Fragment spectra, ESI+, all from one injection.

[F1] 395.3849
• 95.0849(40) = C7H11+
• 97.1006(60) = C7H13+
• 107.0846(3)
• 109.1007(100) = C8H13+
• 111.1163(63) = C8H15+
• 113.0960(3)
• 121.1008(7) = C9H13+
• 123.1163(77) = C9H15+
• 125.0957(2)
• 125.1320(25) = C9H17+
• 127.1113(18) = C8H15O+
• 128.9528(3)
• 135.1163(7) = C10H15+
• 137.1320(48) = C10H17+
• 139.1477(5) = C10H19+
• 141.1274(3)
• 149.1319(25) = C11H17+
• 151.1476(62) = C11H19+
• 155.0105(3)
• 163.1478(9) = C12H19+
• 165.1632(19) = C12H21+
• 167.1422(4) = C11H19O+
• 177.1634(9) = C13H21+
• 179.1790(10) = C13H23+
• 191.1787(26) = C14H23+
• 193.1942(13) = C14H25+
• 205.1946(5) = C15H25+
• 207.2086(4)
• 219.2085(3)
• 233.2253(10)
• 235.2414(5) = C17H31+
• 249.2557(3)
• 275.2721(2)
• 317.3193(3)
• 339.2439(3)
• 359.3672(3)
C26H51O2+; most likely C26H50O2 as [M+H]+. No structure assigned. Estimated probability 0.80. Eluted at 30.8 min.

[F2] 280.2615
• 95.0849(10) = C7H11+
• 97.1006(4) = C7H13+
• 100.0752(3)
• 109.1007(10) = C8H13+
• 111.1163(2)
• 114.0909(5) = C6H12NO+
• 119.0850(3)
• 121.1008(5) = C9H13+
• 123.1164(8) = C9H15+
• 128.1066(6) = C7H14NO+
• 133.1007(5) = C10H13+
• 135.1164(6) = C10H15+
• 137.1321(6) = C10H17+
• 139.1114(2)
• 142.1223(5) = C8H16NO+
• 147.1164(5) = C11H15+
• 149.1321(7) = C11H17+
• 151.1114(2)
• 151.1477(6) = C11H19+
• 153.1271(2)
• 156.1378(5) = C9H18NO+
• 161.1321(6)
• 163.1477(7) = C12H19+
• 165.1633(8) = C12H21+
• 167.1423(2)
• 170.1535(5) = C10H20NO+
• 175.1477(5)
• 179.1789(7) = C13H23+
• 184.1690(4) = C11H22NO+ loss of C7H12
• 189.1632(4)
• 198.1848(4) = C12H24NO+ loss of C6H10
• 219.2101(2)
• 221.2259(3) = C16H29+ loss of C2H5NO
• 245.2255(53) = C18H29+ loss of H2O + NH3
• 263.2360(80) = C18H31O+ loss of NH3
• 280.2626(100) = C18H34NO+ precursor
Composition C18H34NO+; not identified further. Class: Fatty Acyls. Estimated probability 1.00. Eluted at 29.3 min.

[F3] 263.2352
• 93.0691(2) = C7H9+
• 95.0848(13) = C7H11+
• 97.1006(1) = C7H13+
• 99.0798(1) = C6H11O+
• 104.9917(2)
• 105.0691(1) = C8H9+
• 107.0851(2) = C8H11+
• 109.1006(12) = C8H13+
• 111.0800(1) = C7H11O+
• 113.0954(1) = C7H13O+
• 119.0852(2) = C9H11+
• 121.1006(5) = C9H13+
• 123.1163(9) = C9H15+
• 127.1112(1) = C8H15O+
• 133.1007(3) = C10H13+
• 135.1163(4) = C10H15+
• 137.1321(4) = C10H17+
• 147.1164(3) = C11H15+
• 149.1319(4) = C11H17+
• 151.1474(4) = C11H19+
• 161.1319(4) = C12H17+
• 163.1475(4) = C12H19+
• 165.0694(1)
• 165.1255(1)
• 165.1631(4) = C12H21+ loss of C6H10O
• 175.1476(3) = C13H19+ loss of C5H12O
• 177.1628(1) = C13H21+ loss of C5H10O
• 179.1423(1)
• 179.1788(1) = C13H23+ loss of C5H8O
• 183.0802(2)
• 189.1635(3) = C14H21+ loss of C4H10O
• 193.1582(1)
• 217.1950(1)
• 220.9739(1)
• 245.2254(25) = C18H29+ loss of H2O
• 263.2357(100) = C18H31O+ precursor
Composition C18H31O+; not identified further. Class: Fatty Acyls. Estimated probability 1.00. Eluted at 29.1 min.

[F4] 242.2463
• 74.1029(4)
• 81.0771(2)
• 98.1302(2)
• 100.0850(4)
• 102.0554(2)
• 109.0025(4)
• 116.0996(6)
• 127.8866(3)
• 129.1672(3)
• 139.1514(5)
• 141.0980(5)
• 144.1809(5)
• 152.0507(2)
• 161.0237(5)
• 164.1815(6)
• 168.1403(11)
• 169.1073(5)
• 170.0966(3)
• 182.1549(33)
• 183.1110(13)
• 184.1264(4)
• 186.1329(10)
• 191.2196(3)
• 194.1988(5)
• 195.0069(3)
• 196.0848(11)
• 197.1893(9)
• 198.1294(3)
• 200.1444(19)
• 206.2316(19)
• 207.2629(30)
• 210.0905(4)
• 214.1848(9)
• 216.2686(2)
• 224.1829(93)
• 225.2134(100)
Unknown. Eluted at 30.6 min.

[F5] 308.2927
• 95.0849(13) = C7H11+
• 97.1006(8) = C7H13+
• 100.0750(4) = C5H10NO+
• 109.1007(14) = C8H13+
• 111.1163(5) = C8H15+
• 114.0908(7) = C6H12NO+
• 121.1007(7) = C9H13+
• 123.1163(9) = C9H15+
• 128.1066(7) = C7H14NO+
• 133.1007(5) = C10H13+
• 135.1164(8) = C10H15+
• 137.1320(7) = C10H17+
• 142.1220(5) = C8H16NO+
• 147.1163(6) = C11H15+
• 149.1322(6) = C11H17+
• 151.1475(4) = C11H19+
• 156.1379(4) = C9H18NO+
• 161.1321(8) = C12H17+
• 163.1476(5) = C12H19+
• 165.1633(4) = C12H21+
• 170.1533(4) = C10H20NO+
• 175.1475(7)
• 177.1631(5) = C13H21+
• 179.1787(5) = C13H23+
• 184.1688(3)
• 189.1631(5)
• 191.1788(5) = C14H23+
• 193.1943(6) = C14H25+
• 198.1849(3) = C12H24NO+
• 207.2101(5) = C15H27+
• 212.2003(4) = C13H26NO+ loss of C7H12
• 226.2157(5) = C14H28NO+ loss of C6H10
• 249.2565(3) = C18H33+ loss of C2H5NO
• 273.2568(54) = C20H33+ loss of H2O + NH3
• 291.2670(80) = C20H35O+ loss of NH3
• 308.2935(100) = C20H38NO+ precursor
Composition C20H38NO+; not identified further. Estimated probability 0.99. Eluted at 28.1 min.

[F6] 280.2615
• 95.0850(6) = C7H11+
• 97.1006(3) = C7H13+
• 100.0751(2)
• 109.1007(6) = C8H13+
• 111.1163(2)
• 114.0908(4) = C6H12NO+
• 121.1008(3) = C9H13+
• 123.1165(5) = C9H15+
• 128.1065(4) = C7H14NO+
• 133.1008(3) = C10H13+
• 135.1165(4) = C10H15+
• 137.1322(3) = C10H17+
• 142.1222(4) = C8H16NO+
• 147.1165(4) = C11H15+
• 149.1321(5) = C11H17+
• 151.1478(4) = C11H19+
• 156.1379(4) = C9H18NO+
• 161.1321(4)
• 163.1477(4) = C12H19+
• 165.1267(1)
• 165.1633(6) = C12H21+
• 167.1424(2)
• 170.1534(3) = C10H20NO+
• 175.1477(3)
• 179.1424(2)
• 179.1789(5) = C13H23+
• 181.1583(1)
• 184.1690(3) = C11H22NO+ loss of C7H12
• 189.1631(3)
• 198.1846(3) = C12H24NO+ loss of C6H10
• 210.1849(1)
• 221.2256(3) = C16H29+ loss of C2H5NO
• 224.2004(1)
• 245.2256(41) = C18H29+ loss of H2O + NH3
• 263.2360(64) = C18H31O+ loss of NH3
• 280.2626(100) = C18H34NO+ precursor
Composition C18H34NO+; not identified further. Class: Fatty Acyls. Estimated probability 1.00. Eluted at 30.4 min.

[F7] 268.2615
• 93.0695(1)
• 95.0849(3) = C7H11+
• 97.0643(1) = C6H9O+
• 97.1006(5) = C7H13+
• 100.0751(2) = C5H10NO+
• 107.0851(1) = C8H11+
• 109.1007(3) = C8H13+
• 111.0799(2) = C7H11O+
• 111.1163(3) = C8H15+
• 114.0908(4) = C6H12NO+
• 121.1006(2) = C9H13+
• 123.1163(2) = C9H15+
• 125.0955(2) = C8H13O+
• 125.1324(1) = C9H17+
• 128.1065(3) = C7H14NO+
• 135.1165(4) = C10H15+
• 137.1321(2) = C10H17+
• 139.1114(1) = C9H15O+
• 142.1222(3) = C8H16NO+
• 149.1320(4)
• 151.1476(2) = C11H19+
• 153.1269(2) = C10H17O+
• 156.1378(3) = C9H18NO+
• 163.1477(3)
• 167.1421(1) = C11H19O+
• 170.1534(2) = C10H20NO+ loss of C7H14
• 177.1629(2)
• 181.1581(1) = C12H21O+ loss of C5H13N
• 184.1690(2) = C11H22NO+ loss of C6H12
• 191.1790(1)
• 198.1845(2) = C12H24NO+ loss of C5H10
• 212.2000(1) = C13H26NO+ loss of C4H8
• 226.2157(1)
• 233.2257(19) = C17H29+ loss of H2O + NH3
• 251.2360(19) = C17H31O+ loss of NH3
• 268.2626(100) = C17H34NO+ precursor
Composition C17H34NO+; not identified further. Estimated probability 0.98. Eluted at 30.4 min.

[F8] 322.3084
• 95.0848(2) = C7H11+
• 109.1008(2) = C8H13+
• 135.1162(2) = C10H15+
• 140.1073(2) = C8H14NO+
• 154.1225(3) = C9H16NO+
• 168.1372(2) = C10H18NO+
• 247.2408(2) = C18H31+ loss of C3H9NO
• 287.2719(4) = C21H35+ loss of H2O + NH3
• 305.2825(10) = C21H37O+ loss of NH3
• 322.3056(100) = C21H40NO+ precursor
Composition C21H40NO+; not identified further. Estimated probability 0.92. Eluted at 28.7 min.

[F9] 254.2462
• 95.0850(3) = C7H11+
• 97.0643(2) = C6H9O+
• 97.1006(4) = C7H13+
• 100.0752(3) = C5H10NO+
• 107.0850(1) = C8H11+
• 109.1007(3) = C8H13+
• 111.0801(2) = C7H11O+
• 111.1163(3) = C8H15+
• 114.0909(5) = C6H12NO+
• 121.1008(3) = C9H13+
• 123.1164(3) = C9H15+
• 125.0957(2) = C8H13O+
• 125.1321(1) = C9H17+
• 127.1115(1)
• 128.1066(4) = C7H14NO+
• 135.1165(5) = C10H15+
• 137.1322(2) = C10H17+
• 139.1114(2) = C9H15O+
• 139.1477(1)
• 142.1222(3) = C8H16NO+
• 149.1321(5)
• 151.1478(1)
• 153.1270(2) = C10H17O+
• 156.1379(3) = C9H18NO+ loss of C7H14
• 163.1478(4)
• 167.1424(1) = C11H19O+ loss of C5H13N
• 170.1535(2) = C10H20NO+ loss of C6H12
• 177.1632(1) = C13H21+ loss of C3H11NO
• 181.1581(1) = C12H21O+ loss of C4H11N
• 184.1692(2) = C11H22NO+ loss of C5H10
• 195.2097(1)
• 198.1847(2) = C12H24NO+ loss of C4H8
• 212.2003(1)
• 219.2101(26) = C16H27+ loss of H2O + NH3
• 237.2206(25) = C16H29O+ loss of NH3
• 254.2470(100) = C16H32NO+ precursor
C16H32NO+; most likely C16H31NO as [M+H]+. No structure assigned. Class: Fatty Acyls. Estimated probability 0.91. Eluted at 30.1 min.

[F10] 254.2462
• 93.0695(1)
• 95.0850(3) = C7H11+
• 97.0643(2) = C6H9O+
• 97.1007(5) = C7H13+
• 100.0752(3) = C5H10NO+
• 107.0851(1) = C8H11+
• 109.1008(3) = C8H13+
• 111.0801(2) = C7H11O+
• 111.1164(2) = C8H15+
• 114.0909(5) = C6H12NO+
• 121.1008(3) = C9H13+
• 123.1165(3) = C9H15+
• 125.0957(2) = C8H13O+
• 125.1321(1) = C9H17+
• 127.1115(1)
• 128.1067(4) = C7H14NO+
• 135.1165(5) = C10H15+
• 137.1322(2) = C10H17+
• 139.1115(2) = C9H15O+
• 139.1478(1)
• 142.1223(4) = C8H16NO+
• 149.1322(5)
• 151.1477(1)
• 153.1270(2) = C10H17O+
• 156.1380(3) = C9H18NO+ loss of C7H14
• 163.1478(4)
• 167.1427(1) = C11H19O+ loss of C5H13N
• 170.1536(2) = C10H20NO+ loss of C6H12
• 177.1633(1) = C13H21+ loss of C3H11NO
• 181.1582(1) = C12H21O+ loss of C4H11N
• 184.1693(2) = C11H22NO+ loss of C5H10
• 198.1848(2) = C12H24NO+ loss of C4H8
• 212.2004(1)
• 219.2102(26) = C16H27+ loss of H2O + NH3
• 237.2207(25) = C16H29O+ loss of NH3
• 254.2471(100) = C16H32NO+ precursor
C16H32NO+; most likely C16H31NO as [M+H]+. No structure assigned. Class: Fatty Acyls. Estimated probability 0.91. Eluted at 29.0 min.

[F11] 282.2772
• 95.0849(8) = C7H11+
• 97.0642(4) = C6H9O+
• 97.1006(13) = C7H13+
• 100.0751(5) = C5H10NO+
• 107.0850(3) = C8H11+
• 109.1007(7) = C8H13+
• 111.0800(4) = C7H11O+
• 111.1163(9) = C8H15+
• 114.0909(11) = C6H12NO+
• 121.1007(7) = C9H13+
• 123.1164(5) = C9H15+
• 125.0956(5) = C8H13O+
• 125.1320(3) = C9H17+
• 128.1066(9) = C7H14NO+
• 135.1164(11) = C10H15+
• 137.1321(3) = C10H17+
• 139.1114(5) = C9H15O+
• 142.1222(6) = C8H16NO+
• 149.1321(10) = C11H17+
• 151.1478(3) = C11H19+
• 153.1270(4) = C10H17O+
• 156.1378(5) = C9H18NO+
• 163.1477(7)
• 165.1632(3) = C12H21+
• 167.1425(3) = C11H19O+
• 170.1534(4) = C10H20NO+
• 177.1632(5)
• 181.1582(2) = C12H21O+
• 184.1691(4) = C11H22NO+ loss of C7H14
• 191.1789(4)
• 198.1846(3) = C12H24NO+ loss of C6H12
• 212.2003(3) = C13H26NO+ loss of C5H10
• 226.2158(3) = C14H28NO+ loss of C4H8
• 247.2412(36) = C18H31+ loss of H2O + NH3
• 265.2518(31) = C18H33O+ loss of NH3
• 282.2780(100) = C18H36NO+ precursor
Lipid FA 18:1 amide (C18H35NO, [M+H]+), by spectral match. Class: fatty acid amide. Eluted at 31.0 min.

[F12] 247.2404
• 91.0534(1)
• 93.0692(7) = C7H9+
• 95.0848(11) = C7H11+
• 97.1004(2) = C7H13+
• 107.0849(12) = C8H11+
• 109.1006(8) = C8H13+
• 111.1165(1)
• 121.1006(23) = C9H13+
• 123.1163(5) = C9H15+
• 135.1162(37) = C10H15+
• 137.1319(3) = C10H17+
• 149.0584(1)
• 149.1319(29) = C11H17+ loss of C7H14
• 151.1474(3) = C11H19+ loss of C7H12
• 163.1475(19) = C12H19+ loss of C6H12
• 165.1631(4) = C12H21+ loss of C6H10
• 177.1629(13) = C13H21+ loss of C5H10
• 179.1786(2) = C13H23+ loss of C5H8
• 191.1788(9) = C14H23+ loss of C4H8
• 205.1945(3) = C15H25+ loss of C3H6
• 206.9758(3)
• 219.2083(1)
• 247.2409(100) = C18H31+ precursor
Composition C18H31+; not identified further. May be an in-source fragment. Estimated probability 1.00. Eluted at 29.9 min.

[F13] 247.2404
• 93.0693(2) = C7H9+
• 95.0849(4) = C7H11+
• 97.1007(1) = C7H13+
• 107.0850(4) = C8H11+
• 109.1007(3) = C8H13+
• 121.1007(11) = C9H13+
• 123.1163(2) = C9H15+
• 135.1164(17) = C10H15+
• 137.1322(1) = C10H17+
• 149.1320(14) = C11H17+ loss of C7H14
• 151.1476(2) = C11H19+ loss of C7H12
• 163.1477(8) = C12H19+ loss of C6H12
• 165.1634(2) = C12H21+ loss of C6H10
• 177.1632(6) = C13H21+ loss of C5H10
• 179.1791(1) = C13H23+ loss of C5H8
• 191.1789(5) = C14H23+ loss of C4H8
• 205.1941(2) = C15H25+ loss of C3H6
• 206.9762(1)
• 219.2101(1)
• 247.2411(100) = C18H31+ precursor
Composition C18H31+; not identified further. May be an in-source fragment. Estimated probability 1.00. Eluted at 27.7 min.

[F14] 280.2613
• 95.0849(6) = C7H11+
• 97.1006(4) = C7H13+
• 100.0752(2)
• 109.1007(7) = C8H13+
• 111.1163(2)
• 114.0909(3) = C6H12NO+
• 121.1007(4) = C9H13+
• 123.1164(5) = C9H15+
• 125.0956(1)
• 128.1066(4) = C7H14NO+
• 133.1007(3) = C10H13+
• 135.1164(4) = C10H15+
• 137.1321(3) = C10H17+
• 139.1115(2)
• 142.1222(4) = C8H16NO+
• 147.1164(3) = C11H15+
• 149.1321(5) = C11H17+
• 151.1116(2)
• 151.1478(4) = C11H19+
• 156.1379(3) = C9H18NO+
• 161.1321(4)
• 163.1477(5) = C12H19+
• 165.1633(5) = C12H21+
• 167.1422(2)
• 170.1534(3) = C10H20NO+
• 175.1477(3)
• 179.1788(5) = C13H23+
• 184.1691(3) = C11H22NO+ loss of C7H12
• 189.1631(3)
• 198.1847(3) = C12H24NO+ loss of C6H10
• 219.2098(2)
• 221.2260(2)
• 245.2255(37) = C18H29+ loss of H2O + NH3
• 262.2611(2)
• 263.2360(61) = C18H31O+ loss of NH3
• 280.2629(100) = C18H34NO+ precursor
Composition C18H34NO+; not identified further. Class: Fatty Acyls. Estimated probability 1.00. Eluted at 28.2 min.

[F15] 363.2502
• 94.9289(1)
• 95.0849(8) = C7H11+
• 109.1008(5) = C8H13+
• 121.1010(4)
• 123.0798(2)
• 123.1165(4)
• 128.9544(2)
• 135.1169(3)
• 145.1328(1)
• 149.0229(100) = C8H5O3+
• 149.1328(2)
• 163.1488(2)
• 191.1429(2)
• 220.7811(2)
• 230.1595(2)
• 237.8891(2)
• 307.1104(3)
• 340.0105(2)
• 345.3147(3)
C22H35O4+; most likely C22H34O4 as [M+H]+. No structure assigned. Class: Benzene and substituted derivatives. Estimated probability 0.97. Eluted at 27.6 min.
Candidates for C22H34O4 [M+H]+, with the chance of each: Diheptyl phthalate, CCCCCCCOC(=O)c1ccccc1C(=O)OCCCCCCC (0.09); 2-tetradecoxycarbonylbenzoic acid, CCCCCCCCCCCCCCOC(=O)c1ccccc1C(=O)O (0.05); Diisoheptyl phthalate, CC(C)CCCCOC(=O)c1ccccc1C(=O)OCCCCC(C)C (0.04); other (0.82)

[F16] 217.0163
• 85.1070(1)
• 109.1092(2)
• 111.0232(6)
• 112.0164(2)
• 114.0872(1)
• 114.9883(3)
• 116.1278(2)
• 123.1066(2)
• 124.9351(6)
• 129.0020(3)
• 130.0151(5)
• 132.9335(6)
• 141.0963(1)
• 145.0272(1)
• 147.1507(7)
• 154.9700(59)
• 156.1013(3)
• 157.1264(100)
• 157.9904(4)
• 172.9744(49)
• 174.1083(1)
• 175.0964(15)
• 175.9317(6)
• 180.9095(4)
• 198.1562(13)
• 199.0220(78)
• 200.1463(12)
Not annotated. Eluted at 29.7 min.

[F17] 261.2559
• 93.0693(3) = C7H9+
• 95.0849(5) = C7H11+
• 97.1006(1) = C7H13+
• 107.0850(4) = C8H11+
• 109.1007(4) = C8H13+
• 111.1161(1)
• 121.1007(9) = C9H13+
• 123.1164(2) = C9H15+
• 135.1164(16) = C10H15+
• 137.1321(1) = C10H17+
• 149.1320(13) = C11H17+
• 151.1476(1) = C11H19+
• 163.1477(9) = C12H19+ loss of C7H14
• 165.1631(2) = C12H21+ loss of C7H12
• 177.1631(6) = C13H21+ loss of C6H12
• 179.1788(2) = C13H23+ loss of C6H10
• 191.1789(5) = C14H23+ loss of C5H10
• 193.1943(1)
• 205.1943(4) = C15H25+ loss of C4H8
• 219.2099(2) = C16H27+ loss of C3H6
• 233.2256(1)
• 243.2100(1)
• 261.2567(100) = C19H33+ precursor
Composition C19H33+; not identified further. Class: Unsaturated hydrocarbons. Estimated probability 1.00. Eluted at 27.4 min.

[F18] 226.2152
• 93.0693(2) = C7H9+
• 95.0848(7) = C7H11+
• 97.0641(4) = C6H9O+
• 97.1005(9) = C7H13+
• 100.0750(6) = C5H10NO+
• 107.0848(4) = C8H11+
• 109.1007(8) = C8H13+
• 111.0800(6) = C7H11O+
• 111.1163(9) = C8H15+
• 113.0951(1)
• 114.0908(11) = C6H12NO+
• 121.1007(7) = C9H13+
• 123.1163(3) = C9H15+
• 125.0956(5) = C8H13O+
• 125.1319(2) = C9H17+
• 128.1065(8) = C7H14NO+ loss of C7H14
• 135.1163(12)
• 137.1317(1)
• 139.1114(5) = C9H15O+ loss of C5H13N
• 142.1221(5) = C8H16NO+ loss of C6H12
• 149.1321(6) = C11H17+ loss of C3H11NO
• 151.1480(1)
• 153.1268(4) = C10H17O+ loss of C4H11N
• 156.1378(4) = C9H18NO+ loss of C5H10
• 163.1475(2) = C12H19+ loss of C2H9NO
• 167.1535(6)
• 167.1789(2) = C12H23+ loss of C2H5NO
• 170.1534(4) = C10H20NO+ loss of C4H8
• 173.1321(1)
• 180.1747(1)
• 184.1697(1)
• 184.2047(1)
• 191.1788(44) = C14H23+ loss of H2O + NH3
• 208.1687(2)
• 209.1893(31) = C14H25O+ loss of NH3
• 226.2157(100) = C14H28NO+ precursor
Composition C14H28NO+; not identified further. Class: Fatty Acyls. Estimated probability 0.92. Eluted at 27.7 min.

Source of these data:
Sample origin: Homo sapiens
Instrument: LTQ Orbitrap Velos
Study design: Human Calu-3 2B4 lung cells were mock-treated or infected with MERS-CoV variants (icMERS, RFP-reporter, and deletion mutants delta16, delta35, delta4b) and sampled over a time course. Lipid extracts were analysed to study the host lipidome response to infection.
Sample metadata: material: Calu-3 2B4 cells; time: 24 hours; treatment: icMERS-CoV infection; method: lipidomics, positive mode
Data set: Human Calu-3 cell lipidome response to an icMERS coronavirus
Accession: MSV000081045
